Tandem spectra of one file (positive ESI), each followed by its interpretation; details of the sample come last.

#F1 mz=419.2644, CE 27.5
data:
  55.055: 18  # C4H7+
  71.050: 17  # C4H7O+
  79.055: 37  # C6H7+
  81.071: 85  # C6H9+
  93.070: 39  # C7H9+
  95.086: 35  # C7H11+
  97.065: 53  # C6H9O+
  105.070: 36  # C8H9+
  107.086: 49  # C8H11+
  109.102: 40  # C8H13+
  119.086: 57  # C9H11+
  121.101: 19  # C9H13+
  123.117: 25  # C9H15+
  127.112: 19  # C8H15O+
  133.101: 41  # C10H13+
  135.117: 100  # C10H15+
  136.076: 59
  143.107: 23  # C8H15O2+
  147.117: 21  # C11H15+
  153.018: 27  # C7H5O4+
  203.180: 59  # C15H23+
  221.190: 33  # C15H25O+ (loss of C6H14O7)
-> Likely formula C21H38O8 ([M+H]+, ion C21H39O8+).

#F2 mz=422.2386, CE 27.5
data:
  67.055: 7  # C5H7+
  79.055: 6  # C6H7+
  81.071: 27  # C6H9+
  93.070: 43  # C7H9+
  95.050: 11  # C6H7O+
  95.086: 13  # C7H11+
  97.065: 16  # C6H9O+
  105.070: 10  # C8H9+
  107.086: 24  # C8H11+
  109.065: 9  # C7H9O+
  111.081: 15  # C7H11O+
  119.086: 8  # C9H11+
  123.117: 25  # C9H15+
  135.081: 12
  147.117: 23  # C11H15+
  165.128: 28  # C11H17O+
  169.086: 7
  183.138: 78  # C11H19O2+
  189.127: 8  # C13H17O+
  207.138: 37  # C13H19O2+
  225.148: 100  # C13H21O3+ (loss of C6H15NO6)
  243.159: 44  # C13H23O4+ (loss of C6H13NO5)
-> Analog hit: 12:4+3O fatty acyl hexoside | O=C(O)CC1CCC(=O)C1CC=CCCOC1OC(CO)C(O)C(O)C1O | [M+NH4]+ | delta +16.0313 | +CH4. 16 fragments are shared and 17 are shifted. That gives C19H32O9 ([M+NH4]+). The scaffold is a hypothesis.

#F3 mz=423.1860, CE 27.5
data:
  67.055: 12  # C5H7+
  69.034: 8  # C4H5O+
  71.013: 8  # C3H3O2+
  71.050: 87  # C4H7O+
  81.034: 7  # C5H5O+
  85.029: 31  # C4H5O2+
  89.024: 20  # C3H5O3+
  95.050: 17  # C6H7O+
  97.029: 6  # C5H5O2+
  99.045: 4
  109.029: 6  # C6H5O2+
  111.044: 3
  113.060: 100  # C6H9O2+
  121.101: 4
  127.039: 12  # C6H7O3+
  131.070: 72  # C6H11O3+
  145.050: 6  # C6H9O4+
  149.081: 18  # C6H13O4+
  153.018: 6  # C7H5O4+
  159.065: 9  # C7H11O4+
  257.103: 7  # C12H17O6+ (loss of C6H14O5)
  322.985: 5
-> The ion is C18H31O11+.

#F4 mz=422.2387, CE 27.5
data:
  71.050: 16  # C4H7O+
  81.070: 4  # C6H9+
  83.086: 5  # C6H11+
  85.029: 6  # C4H5O2+
  95.086: 6  # C7H11+
  99.045: 59  # C5H7O2+
  107.086: 30  # C8H11+
  109.065: 12  # C7H9O+
  109.102: 4  # C8H13+
  121.101: 13  # C9H13+
  123.081: 36  # C8H11O+
  123.117: 9  # C9H15+
  125.097: 10  # C8H13O+
  147.117: 4  # C11H15+
  149.096: 13  # C10H13O+
  165.127: 11  # C11H17O+
  167.107: 22  # C10H15O2+
  183.138: 21  # C11H19O2+
  189.127: 4  # C13H17O+
  195.138: 6  # C12H19O2+
  207.139: 17  # C13H19O2+
  225.149: 100  # C13H21O3+ (loss of C6H15NO6)
-> Likely formula C19H32O9 ([M+NH4]+, ion C19H36NO9+).

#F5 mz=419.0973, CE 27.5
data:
  57.034: 6
  73.029: 13  # C3H5O2+
  121.029: 3  # C7H5O2+
  153.018: 4  # C7H5O4+
  287.055: 100  # C15H11O6+ (loss of C5H8O4)
  288.058: 5
-> [M+H]+, C20H18O10, O=c1c(OC2OCC(O)C(O)C2O)c(-c2ccc(O)cc2)oc2cc(O)cc(O)c12, Kaempferol-3-O-arabinoside [level 2] The isomer Juglanin (O=c1c(OC2OC(CO)C(O)C2O)c(-c2ccc(O)cc2)oc2cc(O)cc(O)c12) fits about as well. (Phenylpropanoids and polyketides > Flavonoids).

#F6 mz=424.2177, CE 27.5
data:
  55.019: 5  # C3H3O+
  69.071: 5  # C5H9+
  81.071: 6  # C6H9+
  93.070: 12  # C7H9+
  95.086: 5
  97.065: 5  # C6H9O+
  99.044: 5  # C5H7O2+
  105.070: 9  # C8H9+
  107.086: 20  # C8H11+
  121.065: 5  # C8H9O+
  121.101: 12  # C9H13+
  135.117: 7  # C10H15+
  145.101: 9  # C11H13+
  163.112: 27  # C11H15O+
  167.106: 8  # C10H15O2+
  169.086: 40
  181.122: 12  # C11H17O2+
  185.117: 5  # C10H17O3+
  191.107: 13  # C12H15O2+
  209.117: 18  # C12H17O3+
  227.128: 100  # C12H19O4+ (loss of C6H15NO6)
  245.138: 5  # C12H21O5+ (loss of C6H13NO5)
-> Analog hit: 12:4+3O fatty acyl hexoside | O=C(O)CC1CCC(=O)C1CC=CCCOC1OC(CO)C(O)C(O)C1O | [M+NH4]+ | delta +18.0106 | +H2O. 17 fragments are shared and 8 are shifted. Ion formula C18H34NO10+. The scaffold is a hypothesis.

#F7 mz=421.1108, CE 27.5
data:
  81.034: 1  # C5H5O+
  85.029: 1  # C4H5O2+
  98.984: 1
  105.070: 1  # C8H9+
  121.101: 1  # C9H13+
  143.011: 3  # C7H4NaO2+
  161.021: 1  # C7H6NaO3+
  185.042: 9  # C6H10NaO5+
  193.122: 1  # C12H17O2+
  203.053: 1  # C6H12NaO6+
  259.058: 6  # C12H12NaO5+ (loss of C6H10O5)
  267.159: 1
  305.063: 1  # C13H14NaO7+ (loss of C5H8O3)
  323.074: 7  # C13H16NaO8+ (loss of C5H6O2)
  371.122: 1
  421.109: 100  # precursor
-> Likely formula C18H22O10 ([M+Na]+, ion C18H22NaO10+).
Structure candidates for C18H22O10 [M+Na]+, most likely first: CC(=CCOC(=O)c1ccccc1OC1OC(CO)C(O)C(O)C1O)C(=O)O (in silico), p=18%; something else, p=82%

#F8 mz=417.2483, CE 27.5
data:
  55.055: 17  # C4H7+
  81.071: 33  # C6H9+
  85.029: 22  # C4H5O2+
  93.070: 28  # C7H9+
  95.086: 35  # C7H11+
  105.070: 33  # C8H9+
  107.086: 24  # C8H11+
  119.086: 85  # C9H11+
  121.101: 43  # C9H13+
  123.117: 15  # C9H15+
  131.085: 18  # C10H11+
  133.101: 19  # C10H13+
  145.101: 38  # C11H13+
  159.117: 28  # C12H15+
  161.133: 13  # C12H17+
  173.132: 16  # C13H17+
  175.148: 57  # C13H19+
  201.164: 81  # C15H21+
  219.174: 71  # C15H23O+ (loss of C6H14O7)
  237.185: 70  # C15H25O2+ (loss of C6H12O6)
  255.196: 100  # C15H27O3+ (loss of C6H10O5)
  417.246: 27  # precursor
-> Likely formula C21H36O8 ([M+H]+, ion C21H37O8+).

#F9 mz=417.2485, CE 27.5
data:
  55.055: 17  # C4H7+
  81.071: 34  # C6H9+
  85.029: 23  # C4H5O2+
  85.065: 17  # C5H9O+
  93.070: 20  # C7H9+
  95.086: 33  # C7H11+
  105.070: 33  # C8H9+
  107.086: 28  # C8H11+
  109.102: 13  # C8H13+
  119.086: 81  # C9H11+
  121.102: 44  # C9H13+
  123.117: 17  # C9H15+
  131.086: 15  # C10H11+
  133.101: 17  # C10H13+
  145.101: 40  # C11H13+
  159.117: 40  # C12H15+
  175.148: 58  # C13H19+
  201.164: 81  # C15H21+
  219.174: 63  # C15H23O+ (loss of C6H14O7)
  237.185: 79  # C15H25O2+ (loss of C6H12O6)
  255.196: 100  # C15H27O3+ (loss of C6H10O5)
  417.248: 30  # precursor
-> Likely formula C21H36O8 ([M+H]+, ion C21H37O8+).

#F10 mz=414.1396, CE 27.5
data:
  53.039: 2
  69.034: 17  # C4H5O+
  81.034: 10  # C5H5O+
  85.029: 5  # C4H5O2+
  97.029: 37  # C5H5O2+
  99.045: 3
  109.029: 29  # C6H5O2+
  125.024: 100  # C6H5O3+
  127.039: 22  # C6H7O3+
  143.034: 39  # C6H7O4+
  145.050: 2
  197.045: 35  # C9H9O5+
  215.055: 3
  251.055: 10  # C12H11O6+ (loss of C6H13NO4)
  269.065: 15  # C12H13O7+ (loss of C6H11NO3)
-> The ion is C18H24NO10+.

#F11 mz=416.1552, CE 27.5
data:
  53.039: 2
  55.055: 16  # C4H7+
  69.034: 3
  71.050: 2
  81.034: 6  # C5H5O+
  85.029: 3
  97.029: 8  # C5H5O2+
  99.045: 2
  106.029: 5  # C6H4NO+
  109.029: 23  # C6H5O2+
  124.039: 13  # C6H6NO2+
  127.039: 100  # C6H7O3+
  128.042: 2
  145.050: 29  # C6H9O4+
  199.060: 18  # C9H11O5+
  217.071: 3
  253.071: 6  # C12H13O6+ (loss of C6H13NO4)
  268.082: 8  # C12H14NO6+ (loss of C6H12O4)
  271.081: 8  # C12H15O7+ (loss of C6H11NO3)
-> The ion is C18H26NO10+. Class: Saccharolipids.
Structure candidates for C18H25NO10 [M+H]+, most likely first: CC(O)(CC(=O)O)CC(=O)OCC1OC(OCc2cccnc2)C(O)C(O)C1O (in silico), p=11%; CC(O)(CC(=O)O)CC(=O)OCC1OC(Oc2ccc(N)cc2)C(O)C(O)C1O (in silico), p=5%; something else, p=84%

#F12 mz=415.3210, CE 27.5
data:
  67.055: 7  # C5H7+
  69.071: 23  # C5H9+
  81.071: 18  # C6H9+
  91.055: 11  # C7H7+
  93.070: 12  # C7H9+
  95.086: 13  # C7H11+
  105.070: 9  # C8H9+
  107.086: 9  # C8H11+
  109.101: 20  # C8H13+
  119.086: 100  # C9H11+
  121.065: 9  # C8H9O+
  125.096: 10  # C8H13O+
  133.101: 6  # C10H13+
  137.096: 6  # C9H13O+
  145.101: 9  # C11H13+
  185.133: 7  # C14H17+
  227.143: 9  # C16H19O+ (loss of C11H24O2)
  271.154: 7
  272.158: 9
  361.289: 8  # C27H37+ (loss of 3 H2O)
  379.300: 20  # C27H39O+ (loss of 2 H2O)
  397.310: 47  # C27H41O2+ (loss of H2O)
-> The ion is C27H43O3+. Class: Steroids and steroid derivatives.

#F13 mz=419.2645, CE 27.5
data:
  67.055: 20  # C5H7+
  69.071: 19  # C5H9+
  71.050: 18  # C4H7O+
  79.055: 25  # C6H7+
  81.071: 100  # C6H9+
  91.055: 17  # C7H7+
  93.071: 37  # C7H9+
  95.086: 25  # C7H11+
  97.065: 50  # C6H9O+
  105.070: 31  # C8H9+
  107.086: 50  # C8H11+
  109.102: 26  # C8H13+
  119.086: 67  # C9H11+
  123.117: 26  # C9H15+
  127.112: 20  # C8H15O+
  133.101: 47  # C10H13+
  135.117: 99  # C10H15+
  136.076: 53
  147.117: 18  # C11H15+
  203.180: 48  # C15H23+
  221.190: 28  # C15H25O+ (loss of C6H14O7)
  223.169: 18  # C14H23O2+ (loss of C7H16O6)
-> Likely formula C21H38O8 ([M+H]+, ion C21H39O8+).

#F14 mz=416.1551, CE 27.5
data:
  53.039: 2
  62.061: 6  # C2H8NO+
  69.034: 6  # C4H5O+
  71.050: 9  # C4H7O+
  78.034: 8  # C5H4N+
  80.050: 3
  81.034: 12  # C5H5O+
  85.029: 8  # C4H5O2+
  96.045: 3
  97.029: 5  # C5H5O2+
  99.044: 2
  106.029: 39  # C6H4NO+
  109.029: 7  # C6H5O2+
  113.060: 8  # C6H9O2+
  124.039: 100  # C6H6NO2+
  125.043: 2
  127.039: 6  # C6H7O3+
  131.070: 4
  232.060: 3
  250.071: 11  # C12H12NO5+ (loss of C6H14O5)
  268.081: 58  # C12H14NO6+ (loss of C6H12O4)
  416.154: 4  # precursor
-> Likely formula C18H25NO10 ([M+H]+, ion C18H26NO10+).

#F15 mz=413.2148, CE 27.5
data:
  81.071: 1  # C6H9+
  145.101: 1  # C11H13+
  163.112: 1  # C11H15O+
  203.053: 2  # C6H12NaO6+
  233.153: 1
  251.163: 2  # C13H24NaO3+ (loss of C6H10O5)
  351.250: 1
  383.205: 1  # C18H32NaO7+ (loss of CH2O)
  413.214: 100  # precursor
-> Likely formula C19H34O8 ([M+Na]+, ion C19H34NaO8+).
Structure candidates for C19H34O8 [M+Na]+, most likely first: CC1=C(CCC(C)O)C(C)(CO)CC(OC2OC(CO)C(O)C(O)C2O)C1 (in silico), p=12%; something else, p=88%

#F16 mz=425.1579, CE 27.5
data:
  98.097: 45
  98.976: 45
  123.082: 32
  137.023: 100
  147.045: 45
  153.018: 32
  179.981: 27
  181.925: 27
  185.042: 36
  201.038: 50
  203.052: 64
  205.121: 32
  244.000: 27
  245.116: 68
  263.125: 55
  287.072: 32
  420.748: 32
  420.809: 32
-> No confident match or formula.

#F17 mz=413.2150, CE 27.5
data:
  203.053: 1  # C6H12NaO6+
  233.151: 1  # C13H22NaO2+ (loss of C6H12O6)
  383.204: 12  # C18H32NaO7+ (loss of CH2O)
  384.207: 1
  395.205: 2  # C19H32NaO7+ (loss of H2O)
  413.215: 100  # precursor
-> Likely formula C19H34O8 ([M+Na]+, ion C19H34NaO8+).

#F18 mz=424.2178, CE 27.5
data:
  69.034: 11  # C4H5O+
  69.071: 7  # C5H9+
  81.071: 9  # C6H9+
  93.071: 19  # C7H9+
  99.045: 11  # C5H7O2+
  105.070: 15  # C8H9+
  107.086: 30  # C8H11+
  109.065: 7  # C7H9O+
  121.065: 9  # C8H9O+
  121.101: 22  # C9H13+
  135.117: 10  # C10H15+
  145.101: 16  # C11H13+
  149.097: 8  # C10H13O+
  163.112: 48  # C11H15O+
  167.107: 21  # C10H15O2+
  169.086: 33
  181.122: 17  # C11H17O2+
  191.107: 33  # C12H15O2+
  209.117: 27  # C12H17O3+
  227.128: 100  # C12H19O4+ (loss of C6H15NO6)
  371.170: 12
  389.181: 9
-> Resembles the [M+NH4]+ spectrum of 12:4+3O fatty acyl hexoside (O=C(O)CC1CCC(=O)C1CC=CCCOC1OC(CO)C(O)C(O)C1O, m/z 406.2072); the precursor differs by +H2O. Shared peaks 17, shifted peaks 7. Ion formula C18H34NO10+. The formula is firmer than the structure.

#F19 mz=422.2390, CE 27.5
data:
  71.050: 11  # C4H7O+
  83.086: 4
  99.045: 43  # C5H7O2+
  107.086: 13  # C8H11+
  109.065: 10  # C7H9O+
  121.101: 3
  123.081: 8  # C8H11O+
  123.117: 5  # C9H15+
  125.096: 4  # C8H13O+
  147.117: 2
  149.096: 4
  165.128: 7  # C11H17O+
  167.107: 18  # C10H15O2+
  183.138: 15  # C11H19O2+
  225.149: 100  # C13H21O3+ (loss of C6H15NO6)
  226.152: 5
-> Likely formula C19H32O9 ([M+NH4]+, ion C19H36NO9+).

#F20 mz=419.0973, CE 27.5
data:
  55.019: 2
  57.034: 3
  73.029: 2  # C3H5O2+
  85.029: 2
  121.029: 3  # C7H5O2+
  133.050: 2
  153.018: 4  # C7H5O4+
  165.018: 2  # C8H5O4+
  287.055: 100  # C15H11O6+ (loss of C5H8O4)
  288.059: 5
-> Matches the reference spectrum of Kaempferol-3-O-arabinoside. Formula C20H18O10, ion [M+H]+, structure O=c1c(OC2OCC(O)C(O)C2O)c(-c2ccc(O)cc2)oc2cc(O)cc(O)c12. The isomer Juglanin (O=c1c(OC2OC(CO)C(O)C2O)c(-c2ccc(O)cc2)oc2cc(O)cc(O)c12) fits about as well. (Phenylpropanoids and polyketides > Flavonoids).

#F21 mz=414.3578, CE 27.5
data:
  55.055: 16  # C4H7+
  57.071: 11  # C4H9+
  58.066: 3
  67.055: 2
  69.071: 26  # C5H9+
  69.075: 4
  69.080: 5
  71.086: 8  # C5H11+
  81.071: 2
  83.086: 21  # C6H11+
  85.102: 5  # C6H13+
  91.055: 2
  95.086: 2
  97.102: 19  # C7H13+
  102.055: 12  # C4H8NO2+
  104.071: 100  # C4H10NO2+
  111.117: 7  # C8H15+
  119.086: 33  # C9H11+
  125.133: 3
  275.273: 3
  293.283: 10
  396.347: 16  # C24H46NO3+ (loss of H2O)
-> The ion is C24H48NO4+. Class: Carboxylic acids and derivatives.

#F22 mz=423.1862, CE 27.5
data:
  67.055: 10  # C5H7+
  69.034: 7  # C4H5O+
  71.013: 6  # C3H3O2+
  71.050: 79  # C4H7O+
  81.034: 4
  85.029: 10  # C4H5O2+
  89.024: 18  # C3H5O3+
  95.050: 21  # C6H7O+
  97.029: 9  # C5H5O2+
  99.045: 2
  109.029: 7  # C6H5O2+
  113.060: 73  # C6H9O2+
  121.102: 2
  127.039: 7  # C6H7O3+
  131.070: 100  # C6H11O3+
  145.050: 5  # C6H9O4+
  149.081: 10  # C6H13O4+
  239.091: 2
  257.102: 12  # C12H17O6+ (loss of C6H14O5)
  275.112: 7  # C12H19O7+ (loss of C6H12O4)
  387.165: 7  # C18H27O9+ (loss of 2 H2O)
-> The ion is C18H31O11+.

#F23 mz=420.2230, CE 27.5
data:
  57.034: 18  # C3H5O+
  69.034: 20  # C4H5O+
  73.029: 44  # C3H5O2+
  81.034: 10  # C5H5O+
  85.029: 39  # C4H5O2+
  91.055: 100  # C7H7+
  93.070: 9  # C7H9+
  97.029: 43  # C5H5O2+
  109.065: 10  # C7H9O+
  115.039: 28  # C5H7O3+
  121.065: 67  # C8H9O+
  127.039: 11  # C6H7O3+
  133.050: 8  # C5H9O4+
  137.060: 11  # C8H9O2+
  145.050: 12  # C6H9O4+
  161.096: 11  # C11H13O+
  177.127: 14  # C12H17O+
  179.107: 45  # C11H15O2+
  205.122: 17  # C13H17O2+
  223.099: 9
  223.133: 57  # C13H19O3+ (loss of C6H15NO6)
  241.143: 22  # C13H21O4+ (loss of C6H13NO5)
-> Likely formula C19H30O9 ([M+NH4]+, ion C19H34NO9+).

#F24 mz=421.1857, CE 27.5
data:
  67.055: 12  # C5H7+
  69.034: 11  # C4H5O+
  81.034: 18  # C5H5O+
  81.071: 9  # C6H9+
  93.070: 27  # C7H9+
  95.050: 14  # C6H7O+
  107.050: 11  # C7H7O+
  109.102: 13  # C8H13+
  119.086: 17  # C9H11+
  121.101: 25  # C9H13+
  123.044: 100  # C7H7O2+
  137.096: 9  # C9H13O+
  147.044: 9  # C9H7O2+
  149.096: 9  # C10H13O+
  161.060: 19  # C10H9O2+
  163.075: 42  # C10H11O2+
  175.075: 11  # C11H11O2+
  203.070: 26  # C12H11O3+
  203.107: 16  # C13H15O2+
  241.122: 18  # C16H17O2+ (loss of C6H12O6)
  259.133: 49  # C16H19O3+ (loss of C6H10O5)
  403.175: 11  # C22H27O7+ (loss of H2O)
-> The ion is C22H29O8+.

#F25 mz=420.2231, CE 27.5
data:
  69.034: 11  # C4H5O+
  81.071: 3
  85.029: 2
  93.071: 5  # C7H9+
  95.086: 9  # C7H11+
  97.029: 22  # C5H5O2+
  105.070: 3
  107.086: 5  # C8H11+
  109.065: 3
  111.081: 2
  121.101: 7  # C9H13+
  123.081: 5  # C8H11O+
  135.117: 6  # C10H15+
  137.096: 3
  139.112: 3
  145.101: 4  # C11H13+
  153.127: 3
  163.112: 5  # C11H15O+
  165.091: 9  # C10H13O2+
  181.122: 24  # C11H17O2+
  223.133: 100  # C13H19O3+ (loss of C6H15NO6)
  224.136: 5
-> Likely formula C19H30O9 ([M+NH4]+, ion C19H34NO9+).

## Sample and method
Species named by the depositors: Bergenia purpurascens
Acquired on: Q Exactive
Study: Reference metabolome of Bergenia purpurascens, several tissues, redundant spectra removed
